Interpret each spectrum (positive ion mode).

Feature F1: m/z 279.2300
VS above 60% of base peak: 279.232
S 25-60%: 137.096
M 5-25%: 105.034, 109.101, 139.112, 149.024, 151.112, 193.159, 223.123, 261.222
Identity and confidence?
The ion is C18H31O2+. tR 715 s.
Peaks:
- 279.232: C18H31O2+ (precursor)
- 261.222: C18H29O+ loss of H2O
- 193.159: C13H21O+ loss of C5H10O
- 151.112: C10H15O+
- 139.112: C9H15O+
- 137.096: C9H13O+
- 109.101: C8H13+
- 105.034: C7H5O+

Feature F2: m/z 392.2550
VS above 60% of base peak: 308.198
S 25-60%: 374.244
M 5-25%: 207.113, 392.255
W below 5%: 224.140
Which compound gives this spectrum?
Ion C21H34N3O4+, likely [M+H]+ of C21H33N3O4; structure open. Likely class: Benzene and substituted derivatives. tR 725 s.
Peaks:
- 392.255: C21H34N3O4+ (precursor)
- 374.244: C21H32N3O3+ loss of H2O
- 308.198: C16H26N3O3+ loss of C5H8O
- 207.113: C11H15N2O2+
Candidates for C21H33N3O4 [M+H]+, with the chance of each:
- 0.04 CC(C)(C)C(=O)Nc1cc(NC(=O)C(C)(C)C)c(O)c(NC(=O)C(C)(C)C)c1 (in silico)
- 0.04 CC(C)CC(=O)Nc1cc(NC(=O)CC(C)C)c(O)c(NC(=O)CC(C)C)c1 (in silico)
- 0.03 CCCCC(=O)Nc1cc(NC(=O)CCCC)c(O)c(NC(=O)CCCC)c1 (in silico)
- 0.89 none of these

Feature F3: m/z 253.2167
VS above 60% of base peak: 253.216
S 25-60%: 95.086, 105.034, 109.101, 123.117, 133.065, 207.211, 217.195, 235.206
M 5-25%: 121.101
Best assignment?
The ion is C16H29O2+. tR 737 s.
Peaks:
- 253.216: C16H29O2+ (precursor)
- 235.206: C16H27O+ loss of H2O
- 217.195: C16H25+ loss of 2 H2O
- 207.211: C15H27+ loss of CH2O2
- 123.117: C9H15+
- 121.101: C9H13+
- 109.101: C8H13+
- 95.086: C7H11+

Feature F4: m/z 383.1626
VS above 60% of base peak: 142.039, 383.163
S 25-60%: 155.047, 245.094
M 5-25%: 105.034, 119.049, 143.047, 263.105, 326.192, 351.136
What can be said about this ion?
Ion C24H24NaO3+, likely [M+Na]+ of C24H24O3; structure open. tR 740 s.
Peaks:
- 383.163: C24H24NaO3+ (precursor)
- 351.136: C23H20NaO2+ loss of CH4O
- 263.105: C16H16NaO2+
- 245.094: C16H14NaO+
- 155.047: C9H8NaO+
- 143.047: C8H8NaO+
- 142.039: C8H7NaO+•
- 119.049: C8H7O+
- 105.034: C7H5O+

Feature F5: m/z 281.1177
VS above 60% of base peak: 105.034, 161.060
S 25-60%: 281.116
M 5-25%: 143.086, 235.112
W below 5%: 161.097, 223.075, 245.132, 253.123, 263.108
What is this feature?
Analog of Dalosirvat (O=C(CCC(=O)c1ccc2c(c1)OCCO2)c1ccccc1); mass difference -15.9949, -O. Likely C18H16O3, observed as [M+H]+. The formula is firmer than the structure. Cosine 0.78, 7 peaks. tR 744 s.
Peaks:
- 281.116: C18H17O3+ (precursor)
- 263.108: C18H15O2+ loss of H2O
- 235.112: C17H15O+ loss of CH2O2
- 161.097: C11H13O+
- 161.060: C10H9O2+
- 105.034: C7H5O+

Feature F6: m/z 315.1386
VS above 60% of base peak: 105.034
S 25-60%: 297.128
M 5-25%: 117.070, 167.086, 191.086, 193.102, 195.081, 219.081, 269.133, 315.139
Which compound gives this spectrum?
Ion C22H19O2+, likely [M+H]+ of C22H18O2; structure open. tR 772 s.
Peaks:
- 315.139: C22H19O2+ (precursor)
- 297.128: C22H17O+ loss of H2O
- 269.133: C21H17+ loss of CH2O2
- 219.081: C16H11O+ loss of C6H8O
- 195.081: C14H11O+
- 193.102: C15H13+
- 191.086: C15H11+
- 167.086: C13H11+
- 117.070: C9H9+
- 105.034: C7H5O+
Candidates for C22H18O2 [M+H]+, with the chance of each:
- 0.46 1,2,4-triphenylbutane-1,4-dione, O=C(CC(C(=O)c1ccccc1)c1ccccc1)c1ccccc1
- 0.54 none of these

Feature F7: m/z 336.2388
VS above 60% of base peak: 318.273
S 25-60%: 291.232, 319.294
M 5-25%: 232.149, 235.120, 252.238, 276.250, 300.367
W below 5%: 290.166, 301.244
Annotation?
Unassigned. tR 801 s.

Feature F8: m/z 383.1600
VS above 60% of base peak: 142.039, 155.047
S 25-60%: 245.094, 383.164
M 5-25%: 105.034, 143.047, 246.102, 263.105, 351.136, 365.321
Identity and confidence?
Ion C24H24NaO3+, likely [M+Na]+ of C24H24O3; structure open. tR 806 s.
Peaks:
- 383.164: C24H24NaO3+ (precursor)
- 351.136: C23H20NaO2+ loss of CH4O
- 263.105: C16H16NaO2+
- 245.094: C16H14NaO+
- 155.047: C9H8NaO+
- 143.047: C8H8NaO+
- 142.039: C8H7NaO+•
- 105.034: C7H5O+

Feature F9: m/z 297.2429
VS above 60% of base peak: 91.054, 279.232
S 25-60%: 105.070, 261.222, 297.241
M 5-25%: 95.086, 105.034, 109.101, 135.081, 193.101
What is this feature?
The ion is C18H33O3+. tR 876 s.
Peaks:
- 297.241: C18H33O3+ (precursor)
- 279.232: C18H31O2+ loss of H2O
- 261.222: C18H29O+ loss of 2 H2O
- 135.081: C9H11O+
- 109.101: C8H13+
- 105.070: C8H9+
- 105.034: C7H5O+
- 95.086: C7H11+
- 91.054: C7H7+

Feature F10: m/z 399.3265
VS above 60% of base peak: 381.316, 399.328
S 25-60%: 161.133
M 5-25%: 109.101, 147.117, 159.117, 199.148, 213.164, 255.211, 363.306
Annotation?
The ion is C27H43O2+. tR 917 s.
Peaks:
- 399.328: C27H43O2+ (precursor)
- 381.316: C27H41O+ loss of H2O
- 363.306: C27H39+ loss of 2 H2O
- 255.211: C19H27+
- 213.164: C16H21+
- 199.148: C15H19+
- 161.133: C12H17+
- 159.117: C12H15+
- 147.117: C11H15+
- 109.101: C8H13+

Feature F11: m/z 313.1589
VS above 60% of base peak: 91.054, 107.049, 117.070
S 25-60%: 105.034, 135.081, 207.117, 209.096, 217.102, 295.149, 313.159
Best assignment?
The ion is C23H21O+. tR 920 s.
Peaks:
- 313.159: C23H21O+ (precursor)
- 295.149: C23H19+ loss of H2O
- 217.102: C17H13+ loss of C6H8O
- 209.096: C15H13O+
- 207.117: C16H15+
- 135.081: C9H11O+
- 117.070: C9H9+
- 107.049: C7H7O+
- 105.034: C7H5O+
- 91.054: C7H7+

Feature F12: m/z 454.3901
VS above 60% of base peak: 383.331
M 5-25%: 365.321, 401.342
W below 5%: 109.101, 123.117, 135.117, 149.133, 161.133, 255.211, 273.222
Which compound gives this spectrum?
Formula only (level 4): C27H48O4, [M+NH4]+. tR 939 s.
Peaks:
- 401.342: C27H45O2+ loss of 2 H2O + NH3
- 383.331: C27H43O+ loss of H9NO3
- 365.321: C27H41+ loss of H11NO4
- 135.117: C10H15+

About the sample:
Source: Homo sapiens
Acquired on: LTQ Orbitrap Velos
Preparation in this study: MPLEx chloroform/methanol extraction of cells; lipid (organic) phase dried and analysed by reversed-phase LC-MS/MS on LTQ Orbitrap Velos, positive mode, HSS T3 column.
Treatment: icMERS-CoV infection
Time: 48 h
Extract: MPLEx chloroform/methanol, lipid phase
Material: primary human airway epithelial cells
Method: lipidomics, positive mode, LC-MS/MS, LTQ Orbitrap Velos
Title: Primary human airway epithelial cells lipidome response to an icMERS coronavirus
